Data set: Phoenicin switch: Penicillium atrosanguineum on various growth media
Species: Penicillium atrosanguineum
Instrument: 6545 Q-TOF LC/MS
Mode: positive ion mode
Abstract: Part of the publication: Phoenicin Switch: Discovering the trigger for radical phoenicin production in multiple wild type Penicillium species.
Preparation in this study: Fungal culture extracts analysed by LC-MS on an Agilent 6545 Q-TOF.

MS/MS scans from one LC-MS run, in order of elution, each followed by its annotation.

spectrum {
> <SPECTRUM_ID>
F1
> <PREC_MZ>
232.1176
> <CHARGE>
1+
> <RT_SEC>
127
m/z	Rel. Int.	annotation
41.0384	65	C3H5+ (loss of C7H13NO5)
42.0327	5	C2H4N+ (loss of C8H14O5)
43.0175	95	C2H3O+ (loss of C8H15NO4)
45.0323	38
46.0288	6	CH4NO+ (loss of C9H14O4)
56.0491	49	C3H6N+ (loss of C7H12O5)
57.0698	15	C4H9+ (loss of C6H9NO5)
65.0384	24	C5H5+ (loss of C5H13NO5)
67.0534	100	C5H7+ (loss of C5H11NO5)
69.0335	6	C4H5O+ (loss of C6H13NO4)
71.0492	15	C4H7O+ (loss of C6H11NO4)
84.9611	5
85.0504	12
87.0444	18	C4H7O2+ (loss of C6H11NO3)
91.0529	7
102.0553	14	C4H8NO2+ (loss of C6H10O3)
115.0520	11
175.8491	9
}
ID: C10H18NO5+; most likely C10H17NO5 as [M+H]+. No structure assigned.
Possible structures for C10H17NO5 [M+H]+ (probability): CC(=CC(=O)N(O)CCCC(=O)O)CCO (in silico), p=0.15; other, p=0.85

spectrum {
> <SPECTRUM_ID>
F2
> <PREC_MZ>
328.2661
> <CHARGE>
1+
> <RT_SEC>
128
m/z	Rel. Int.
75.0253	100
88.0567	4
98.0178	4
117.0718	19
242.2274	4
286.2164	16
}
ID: Not annotated.

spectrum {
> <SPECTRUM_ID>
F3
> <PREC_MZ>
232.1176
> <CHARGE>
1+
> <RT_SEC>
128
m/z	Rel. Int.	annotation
56.0480	3
57.0692	4
67.0543	4
87.0441	6	C4H7O2+ (loss of C6H11NO3)
95.0484	8	C6H7O+ (loss of C4H11NO4)
102.0547	42	C4H8NO2+ (loss of C6H10O3)
113.0594	98	C6H9O2+ (loss of C4H9NO3)
120.0657	100	C4H10NO3+ (loss of C6H8O2)
232.1175	12	C10H18NO5+ precursor
}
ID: C10H18NO5+; most likely C10H17NO5 as [M+H]+. No structure assigned.
Possible structures for C10H17NO5 [M+H]+ (probability): CC(=CC(=O)N(O)CCCC(=O)O)CCO (in silico), p=0.21; other, p=0.79

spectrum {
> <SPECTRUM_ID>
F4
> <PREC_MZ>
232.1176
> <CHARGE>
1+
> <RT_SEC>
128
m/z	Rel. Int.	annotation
41.0383	56	C3H5+ (loss of C7H13NO5)
43.0177	100	C2H3O+ (loss of C8H15NO4)
45.0333	26	C2H5O+ (loss of C8H13NO4)
54.0337	4
55.0528	18
56.0490	19	C3H6N+ (loss of C7H12O5)
57.0326	5	C3H5O+ (loss of C7H13NO4)
57.0681	8
65.0384	31	C5H5+ (loss of C5H13NO5)
67.0543	68	C5H7+ (loss of C5H11NO5)
69.0310	13
69.0687	6	C5H9+ (loss of C5H9NO5)
71.0488	21	C4H7O+ (loss of C6H11NO4)
80.0487	5	C5H6N+ (loss of C5H12O5)
83.0508	3
85.0528	6
85.0643	3
87.0413	3
95.0491	15	C6H7O+ (loss of C4H11NO4)
96.0564	3
102.0521	8
113.0589	8	C6H9O2+ (loss of C4H9NO3)
}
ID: C10H18NO5+; most likely C10H17NO5 as [M+H]+. No structure assigned.
Possible structures for C10H17NO5 [M+H]+ (probability): CC(=CC(=O)N(O)CCCC(=O)O)CCO (in silico), p=0.15; other, p=0.85

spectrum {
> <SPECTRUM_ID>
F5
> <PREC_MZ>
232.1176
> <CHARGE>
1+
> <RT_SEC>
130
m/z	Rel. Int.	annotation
41.0378	4	C3H5+ (loss of C7H13NO5)
85.0634	7
87.0418	8
95.0499	6	C6H7O+ (loss of C4H11NO4)
102.0551	97	C4H8NO2+ (loss of C6H10O3)
113.0593	100	C6H9O2+ (loss of C4H9NO3)
120.0656	98	C4H10NO3+ (loss of C6H8O2)
196.0270	3
197.1318	3
232.1169	13	C10H18NO5+ precursor
}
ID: C10H18NO5+; most likely C10H17NO5 as [M+H]+. No structure assigned.
Possible structures for C10H17NO5 [M+H]+ (probability): CC(=CC(=O)N(O)CCCC(=O)O)CCO (in silico), p=0.21; other, p=0.79

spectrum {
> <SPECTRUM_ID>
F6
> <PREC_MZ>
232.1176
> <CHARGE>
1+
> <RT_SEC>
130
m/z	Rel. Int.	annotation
41.0379	28	C3H5+ (loss of C7H13NO5)
43.0170	49	C2H3O+ (loss of C8H15NO4)
43.0539	5	C3H7+ (loss of C7H11NO5)
45.0333	34	C2H5O+ (loss of C8H13NO4)
55.0547	5	C4H7+ (loss of C6H11NO5)
55.9327	4
56.0157	4
56.0492	28	C3H6N+ (loss of C7H12O5)
57.0699	13	C4H9+ (loss of C6H9NO5)
65.0384	4
67.0541	100	C5H7+ (loss of C5H11NO5)
68.0490	5	C4H6N+ (loss of C6H12O5)
69.0364	4
73.0119	7
84.0444	7	C4H6NO+ (loss of C6H12O4)
95.0497	6	C6H7O+ (loss of C4H11NO4)
102.0550	14	C4H8NO2+ (loss of C6H10O3)
126.0347	4
128.9420	7
132.0808	4
134.0583	7
}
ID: C10H18NO5+; most likely C10H17NO5 as [M+H]+. No structure assigned.
Possible structures for C10H17NO5 [M+H]+ (probability): CC(=CC(=O)N(O)CCCC(=O)O)CCO (in silico), p=0.15; other, p=0.85

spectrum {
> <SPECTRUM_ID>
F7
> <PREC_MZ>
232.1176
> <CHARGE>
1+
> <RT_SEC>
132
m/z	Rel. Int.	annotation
41.0372	9
43.0176	5	C2H3O+ (loss of C8H15NO4)
71.0467	5
87.0446	4	C4H7O2+ (loss of C6H11NO3)
97.0283	9	C5H5O2+ (loss of C5H13NO3)
102.0554	33	C4H8NO2+ (loss of C6H10O3)
102.0690	4
113.0592	90	C6H9O2+ (loss of C4H9NO3)
120.0659	100	C4H10NO3+ (loss of C6H8O2)
129.1109	3
184.0600	4	C8H10NO4+ (loss of C2H8O)
}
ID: C10H18NO5+; most likely C10H17NO5 as [M+H]+. No structure assigned.
Possible structures for C10H17NO5 [M+H]+ (probability): CC(=CC(=O)N(O)CCCC(=O)O)CCO (in silico), p=0.21; other, p=0.79

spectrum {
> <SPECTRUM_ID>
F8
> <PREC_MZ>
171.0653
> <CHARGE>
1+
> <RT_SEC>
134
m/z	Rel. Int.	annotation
43.0178	20	C2H3O+ (loss of C6H8O3)
68.9962	23	C3HO2+ (loss of C5H10O2)
69.0337	42	C4H5O+ (loss of C4H6O3)
69.0940	2
81.0694	5	C6H9+ (loss of C2H2O4)
87.0070	5	C3H3O3+ (loss of C5H8O)
96.9623	3
99.9432	2
107.0839	4
111.0435	52	C6H7O2+ (loss of C2H4O2)
129.0195	6
129.0519	4
135.9636	5
153.0542	10	C8H9O3+ (loss of H2O)
171.0657	100	C8H11O4+ precursor
}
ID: C8H11O4+; most likely C8H10O4 as [M+H]+. No structure assigned.
Possible structures for C8H10O4 [M+H]+ (probability): [(1E,3E)-4-acetyloxybuta-1,3-dienyl] acetate, CC(=O)OC=CC=COC(C)=O, p=0.06; 4-acetyloxybut-2-ynyl acetate, CC(=O)OCC#CCOC(C)=O, p=0.05; (5-methyl-2-methylidene-1,3-dioxol-4-yl)methyl acetate, C=C1OC(C)=C(COC(C)=O)O1, p=0.04; (5-methylidene-2-oxooxan-4-yl) acetate, C=C1COC(=O)CC1OC(C)=O, p=0.04; other, p=0.81

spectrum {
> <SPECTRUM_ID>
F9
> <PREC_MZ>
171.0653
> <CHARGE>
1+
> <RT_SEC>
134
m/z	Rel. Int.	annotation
41.0016	7	C2HO+ (loss of C6H10O3)
41.0375	17	C3H5+ (loss of C5H6O4)
43.0172	5	C2H3O+ (loss of C6H8O3)
44.9637	9
65.0379	12	C5H5+ (loss of C3H6O4)
68.9967	100	C3HO2+ (loss of C5H10O2)
69.0338	11	C4H5O+ (loss of C4H6O3)
82.0339	3
83.0481	11	C5H7O+ (loss of C3H4O3)
84.0812	3
111.0432	6	C6H7O2+ (loss of C2H4O2)
}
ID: C8H11O4+; most likely C8H10O4 as [M+H]+. No structure assigned.
Possible structures for C8H10O4 [M+H]+ (probability): methyl 4-cyclopropyl-2,4-dioxobutanoate, COC(=O)C(=O)CC(=O)C1CC1, p=0.07; methyl 2-hydroxy-4-oxocyclohex-2-ene-1-carboxylate, COC(=O)C1CCC(=O)C=C1O, p=0.05; methyl 2,6-dioxocyclohexane-1-carboxylate, COC(=O)C1C(=O)CCCC1=O, p=0.03; other, p=0.85

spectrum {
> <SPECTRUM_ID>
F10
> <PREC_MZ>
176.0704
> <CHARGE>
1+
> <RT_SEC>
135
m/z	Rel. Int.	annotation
77.0379	9	C6H5+ (loss of C4H5NO2)
78.0457	19	C6H6+•
104.0489	84	C7H6N+ (loss of C3H4O2)
105.0334	11	C7H5O+ (loss of C3H5NO)
105.0567	8
132.0451	7	C8H6NO+ (loss of C2H4O)
133.0519	100	C8H7NO+•
161.0463	14	C9H7NO2+•
}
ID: C10H10NO2+; most likely C10H9NO2 as [M+H]+. No structure assigned.

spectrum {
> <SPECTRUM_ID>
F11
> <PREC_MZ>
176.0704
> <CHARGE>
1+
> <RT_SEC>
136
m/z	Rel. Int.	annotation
77.0374	7	C6H5+ (loss of C4H5NO2)
78.0462	11	C6H6+•
104.0488	87	C7H6N+ (loss of C3H4O2)
105.0336	29	C7H5O+ (loss of C3H5NO)
105.0573	10	C7H7N+•
132.0441	6	C8H6NO+ (loss of C2H4O)
133.0521	100	C8H7NO+•
161.0465	11	C9H7NO2+•
}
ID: C10H10NO2+; most likely C10H9NO2 as [M+H]+. No structure assigned.

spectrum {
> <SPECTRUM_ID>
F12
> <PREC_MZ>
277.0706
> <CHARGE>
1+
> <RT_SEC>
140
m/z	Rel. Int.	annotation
44.0481	4
203.0710	21	C12H11O3+ (loss of C2H2O3)
213.0560	5
218.0853	4
231.0637	40	C13H11O4+ (loss of CH2O2)
259.0588	100	C14H11O5+ (loss of H2O)
277.0712	5	C14H13O6+ precursor
}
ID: C14H13O6+; most likely C14H12O6 as [M+H]+. No structure assigned.

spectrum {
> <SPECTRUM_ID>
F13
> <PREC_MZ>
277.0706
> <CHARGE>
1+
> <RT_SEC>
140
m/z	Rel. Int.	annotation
61.0270	5
119.0844	6
123.0416	7
127.0508	5
133.0635	5	C9H9O+ (loss of C5H4O5)
147.0782	18
151.0385	12	C8H7O3+ (loss of C6H6O3)
157.0649	29	C11H9O+ (loss of C3H4O5)
175.0749	39	C11H11O2+ (loss of C3H2O4)
177.0539	5	C10H9O3+ (loss of C4H4O3)
185.0604	6	C12H9O2+ (loss of C2H4O4)
185.1110	5
187.0775	7
191.0316	6
203.0322	4
203.0694	26	C12H11O3+ (loss of C2H2O3)
213.0525	12
215.0741	6
231.0645	62	C13H11O4+ (loss of CH2O2)
241.0460	13
249.0746	5	C13H13O5+ (loss of CO)
259.0595	100	C14H11O5+ (loss of H2O)
}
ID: C14H13O6+; most likely C14H12O6 as [M+H]+. No structure assigned.

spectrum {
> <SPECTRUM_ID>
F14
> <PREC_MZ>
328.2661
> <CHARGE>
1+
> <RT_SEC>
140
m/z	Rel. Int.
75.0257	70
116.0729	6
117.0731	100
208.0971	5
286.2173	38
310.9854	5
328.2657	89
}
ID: Unassigned.

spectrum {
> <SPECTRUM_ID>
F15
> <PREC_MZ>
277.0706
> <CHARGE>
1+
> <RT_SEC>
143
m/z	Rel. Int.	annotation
69.0319	10
74.0579	8
91.0525	22
97.0276	7	C5H5O2+ (loss of C9H8O4)
115.0521	13
123.0415	13
127.0765	9
131.0862	10	C10H11+ (loss of C4H2O6)
132.0528	6
132.0808	9
135.0437	9	C8H7O2+ (loss of C6H6O4)
157.0643	19	C11H9O+ (loss of C3H4O5)
175.0726	18
185.0598	16	C12H9O2+ (loss of C2H4O4)
186.0911	11
203.0687	34	C12H11O3+ (loss of C2H2O3)
213.0550	34	C13H9O3+ (loss of CH2O2 + H2O)
214.0615	9
230.1368	9
231.0662	34	C13H11O4+ (loss of CH2O2)
241.0511	16
259.0607	100	C14H11O5+ (loss of H2O)
}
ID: C14H13O6+; most likely C14H12O6 as [M+H]+. No structure assigned.

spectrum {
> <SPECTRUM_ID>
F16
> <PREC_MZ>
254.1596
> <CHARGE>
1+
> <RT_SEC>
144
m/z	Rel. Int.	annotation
41.0382	11	C3H5+
45.0333	48	C2H5O+
53.0380	12	C4H5+
55.0189	5
55.0522	17
57.0336	52	C3H5O+ (loss of C7H19NO5)
57.0419	23
61.0273	33	C2H5O2+ (loss of C8H19NO4)
65.9643	11
68.0494	13
69.0334	100	C4H5O+ (loss of C6H19NO5)
69.0566	12
70.0655	31
71.0127	3
71.0508	7
80.0581	8
81.0324	34	C5H5O+ (loss of C5H19NO5)
85.0281	72	C4H5O2+ (loss of C6H19NO4)
97.0271	6
97.1096	6
114.0908	30
}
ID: Composition C10H24NO6+; not identified further.

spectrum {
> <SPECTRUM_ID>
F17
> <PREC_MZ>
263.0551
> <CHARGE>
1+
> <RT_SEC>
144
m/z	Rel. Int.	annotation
43.0178	14	C2H3O+
85.0283	35	C4H5O2+ (loss of C9H6O4)
119.0719	2
149.0574	3
151.0393	24	C8H7O3+ (loss of C5H4O3)
165.0573	3
179.0346	69	C9H7O4+ (loss of C4H4O2)
193.0502	8	C10H9O4+ (loss of C3H2O2)
203.0324	4	C11H7O4+ (loss of C2H4O2)
203.0796	4
221.0447	47	C11H9O5+ (loss of C2H2O)
222.0332	3
235.0594	9	C12H11O5+ (loss of CO)
245.0404	5
245.0925	6
263.0546	100	C13H11O6+ precursor
}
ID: C13H11O6+; most likely C13H10O6 as [M+H]+. No structure assigned.
Possible structures for C13H10O6 [M+H]+ (probability): CC1=CC(=O)C(=Cc2c(O)cc(C)oc2=O)C(=O)O1, p=0.34; Erubescenschromone A, CC1=CC(=O)C2(COc3cc(O)c(O)cc3C2=O)O1, p=0.06; other, p=0.60

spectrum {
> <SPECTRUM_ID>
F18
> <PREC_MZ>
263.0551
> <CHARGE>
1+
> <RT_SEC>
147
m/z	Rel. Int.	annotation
43.0174	21	C2H3O+
84.0809	6
85.0280	37	C4H5O2+ (loss of C9H6O4)
151.0384	30	C8H7O3+ (loss of C5H4O3)
179.0337	77	C9H7O4+ (loss of C4H4O2)
189.0542	5	C11H9O3+ (loss of C2H2O3)
191.0686	3
193.0489	19	C10H9O4+ (loss of C3H2O2)
203.0322	4	C11H7O4+ (loss of C2H4O2)
203.0805	3
216.0992	3
217.0478	13	C12H9O4+ (loss of CH2O2)
217.1278	4
221.0440	57	C11H9O5+ (loss of C2H2O)
235.0592	15	C12H11O5+ (loss of CO)
245.0475	10
245.0944	4
263.0548	100	C13H11O6+ precursor
}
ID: C13H11O6+; most likely C13H10O6 as [M+H]+. No structure assigned.
Possible structures for C13H10O6 [M+H]+ (probability): CC1=CC(=O)C(=Cc2c(O)cc(C)oc2=O)C(=O)O1, p=0.34; Erubescenschromone A, CC1=CC(=O)C2(COc3cc(O)c(O)cc3C2=O)O1, p=0.06; other, p=0.60

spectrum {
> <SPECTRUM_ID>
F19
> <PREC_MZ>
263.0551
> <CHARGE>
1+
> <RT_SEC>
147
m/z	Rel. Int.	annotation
43.0174	56	C2H3O+
85.0279	81	C4H5O2+ (loss of C9H6O4)
91.0526	6
95.0497	7	C6H7O+ (loss of C7H4O5)
123.0434	26	C7H7O2+ (loss of C6H4O4)
132.0291	4
136.0705	6
147.0437	5	C9H7O2+ (loss of C4H4O4)
151.0391	100	C8H7O3+ (loss of C5H4O3)
165.0531	5
175.0426	10
175.0892	4
177.0180	4	C9H5O4+ (loss of C4H6O2)
179.0340	79	C9H7O4+ (loss of C4H4O2)
189.0551	11	C11H9O3+ (loss of C2H2O3)
193.0503	21	C10H9O4+ (loss of C3H2O2)
199.0831	5
205.0116	13
217.0497	4
221.0453	7	C11H9O5+ (loss of C2H2O)
245.1303	6
}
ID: C13H11O6+; most likely C13H10O6 as [M+H]+. No structure assigned.
Possible structures for C13H10O6 [M+H]+ (probability): CC1=CC(=O)C(=Cc2c(O)cc(C)oc2=O)C(=O)O1, p=0.24; Erubescenschromone A, CC1=CC(=O)C2(COc3cc(O)c(O)cc3C2=O)O1, p=0.05; other, p=0.71

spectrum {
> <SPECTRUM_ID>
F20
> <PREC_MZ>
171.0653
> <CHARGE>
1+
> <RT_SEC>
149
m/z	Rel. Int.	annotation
43.0177	36	C2H3O+ (loss of C6H8O3)
54.0462	8
67.0176	11	C4H3O+ (loss of C4H8O3)
69.0336	8	C4H5O+ (loss of C4H6O3)
70.0404	8
81.0327	8	C5H5O+ (loss of C3H6O3)
82.0412	31
101.0313	7
107.0124	6
110.0362	60	C6H6O2+•
111.0441	5	C6H7O2+ (loss of C2H4O2)
117.0703	8
124.0140	7
126.0309	33	C6H6O3+•
127.0388	17	C6H7O3+ (loss of C2H4O)
138.0303	53	C7H6O3+•
144.0814	13
154.0660	9
155.0337	11	C7H7O4+ (loss of CH4)
156.0415	25	C7H8O4+•
156.0664	12
171.0657	100	C8H11O4+ precursor
}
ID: C8H11O4+; most likely C8H10O4 as [M+H]+. No structure assigned.
Possible structures for C8H10O4 [M+H]+ (probability): 2,3-dimethoxy-6-methylpyran-4-one, COc1oc(C)cc(=O)c1OC, p=0.23; 3,5-dimethoxy-2-methylpyran-4-one, COc1coc(C)c(OC)c1=O, p=0.12; COc1c(C)oc(C)c(O)c1=O (in silico), p=0.03; other, p=0.62

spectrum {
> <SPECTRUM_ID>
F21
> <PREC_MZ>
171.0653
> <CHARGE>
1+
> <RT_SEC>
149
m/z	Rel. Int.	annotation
41.0389	20	C3H5+ (loss of C5H6O4)
42.0104	8
43.0175	100	C2H3O+ (loss of C6H8O3)
44.0251	13
52.0305	28
53.0382	37	C4H5+ (loss of C4H6O4)
55.0172	21	C3H3O+ (loss of C5H8O3)
58.0040	19
67.0187	22	C4H3O+ (loss of C4H8O3)
68.9976	13	C3HO2+ (loss of C5H10O2)
69.0334	31	C4H5O+ (loss of C4H6O3)
71.0119	11	C3H3O2+ (loss of C5H8O2)
72.0208	9
81.0333	12	C5H5O+ (loss of C3H6O3)
82.0410	27
113.0209	7
115.0552	24
125.0234	22	C6H5O3+ (loss of C2H6O)
127.0384	11	C6H7O3+ (loss of C2H4O)
129.0589	12
143.0728	11
155.0341	8	C7H7O4+ (loss of CH4)
}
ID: C8H11O4+; most likely C8H10O4 as [M+H]+. No structure assigned.
Possible structures for C8H10O4 [M+H]+ (probability): 2,3-dimethoxy-6-methylpyran-4-one, COc1oc(C)cc(=O)c1OC, p=0.23; COc1c(CO)oc(C)cc1=O (in silico), p=0.04; other, p=0.73

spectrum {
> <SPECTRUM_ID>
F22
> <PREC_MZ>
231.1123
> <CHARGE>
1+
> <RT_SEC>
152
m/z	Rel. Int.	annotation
41.0259	9
77.0380	35	C6H5+ (loss of C7H10N2O2)
79.0534	100	C6H7+ (loss of C7H8N2O2)
83.0605	63	C4H7N2+ (loss of C9H8O2)
103.0537	60	C8H7+ (loss of C5H8N2O2)
105.0687	8	C8H9+ (loss of C5H6N2O2)
107.0484	14	C7H7O+ (loss of C6H8N2O)
119.0341	18
}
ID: C13H15N2O2+; most likely C13H14N2O2 as [M+H]+. No structure assigned. Class: Phenylpropanoic acids.

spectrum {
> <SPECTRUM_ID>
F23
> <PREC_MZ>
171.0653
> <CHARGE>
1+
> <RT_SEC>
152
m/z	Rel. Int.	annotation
40.0292	4
43.0175	26	C2H3O+ (loss of C6H8O3)
52.0302	6
55.0546	4	C4H7+ (loss of C4H4O4)
56.0256	5
67.0177	13	C4H3O+ (loss of C4H8O3)
68.9963	4	C3HO2+ (loss of C5H10O2)
79.0540	4	C6H7+ (loss of C2H4O4)
82.0401	12
84.9611	5
88.9513	5
107.1409	11
110.0359	51	C6H6O2+•
113.0223	8	C5H5O3+ (loss of C3H6O)
126.0306	10	C6H6O3+•
127.0385	12	C6H7O3+ (loss of C2H4O)
138.0309	36	C7H6O3+•
141.0175	4	C6H5O4+ (loss of C2H6)
144.0797	20
155.0340	6	C7H7O4+ (loss of CH4)
156.0384	6
171.0646	100	C8H11O4+ precursor
}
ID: C8H11O4+; most likely C8H10O4 as [M+H]+. No structure assigned.
Possible structures for C8H10O4 [M+H]+ (probability): 2,3-dimethoxy-6-methylpyran-4-one, COc1oc(C)cc(=O)c1OC, p=0.23; 3,5-dimethoxy-2-methylpyran-4-one, COc1coc(C)c(OC)c1=O, p=0.12; COc1c(C)oc(C)c(O)c1=O (in silico), p=0.03; other, p=0.62

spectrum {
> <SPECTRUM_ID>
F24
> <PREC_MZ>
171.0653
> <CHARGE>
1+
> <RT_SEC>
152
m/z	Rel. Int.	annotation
41.0389	15	C3H5+ (loss of C5H6O4)
42.0460	16
43.0175	100	C2H3O+ (loss of C6H8O3)
44.0252	8
51.0230	11	C4H3+ (loss of C4H8O4)
52.0303	27
53.0374	16	C4H5+ (loss of C4H6O4)
54.0462	8
55.0178	13	C3H3O+ (loss of C5H8O3)
56.0256	5
67.0177	10	C4H3O+ (loss of C4H8O3)
69.0329	11	C4H5O+ (loss of C4H6O3)
80.0260	7
81.0347	7
107.0094	7
109.0272	7	C6H5O2+ (loss of C2H6O2)
110.0358	12	C6H6O2+•
115.0536	8
125.0229	12	C6H5O3+ (loss of C2H6O)
126.0306	5
127.0376	16
169.0731	8
}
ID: C8H11O4+; most likely C8H10O4 as [M+H]+. No structure assigned.
Possible structures for C8H10O4 [M+H]+ (probability): 2,3-dimethoxy-6-methylpyran-4-one, COc1oc(C)cc(=O)c1OC, p=0.23; COc1c(CO)oc(C)cc1=O (in silico), p=0.04; other, p=0.73

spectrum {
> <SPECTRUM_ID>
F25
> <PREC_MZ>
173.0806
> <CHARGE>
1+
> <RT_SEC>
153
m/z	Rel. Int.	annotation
43.0176	4
55.9352	5
81.0694	32	C6H9+ (loss of C2H4O4)
85.0642	86	C5H9O+ (loss of C3H4O3)
88.0144	6
96.9610	22
98.0962	3
99.0788	4
101.9399	13
103.9551	4
109.0637	31	C7H9O+ (loss of CH2O2 + H2O)
113.0589	17	C6H9O2+ (loss of C2H4O2)
113.9392	9
126.9714	7
127.0751	100	C7H11O2+ (loss of CH2O2)
131.9499	7
132.0033	12
137.0600	7	C8H9O2+ (loss of 2 H2O)
143.0189	4
144.0831	4
155.0703	41	C8H11O3+ (loss of H2O)
173.0783	3
}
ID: Composition C8H13O4+; not identified further.
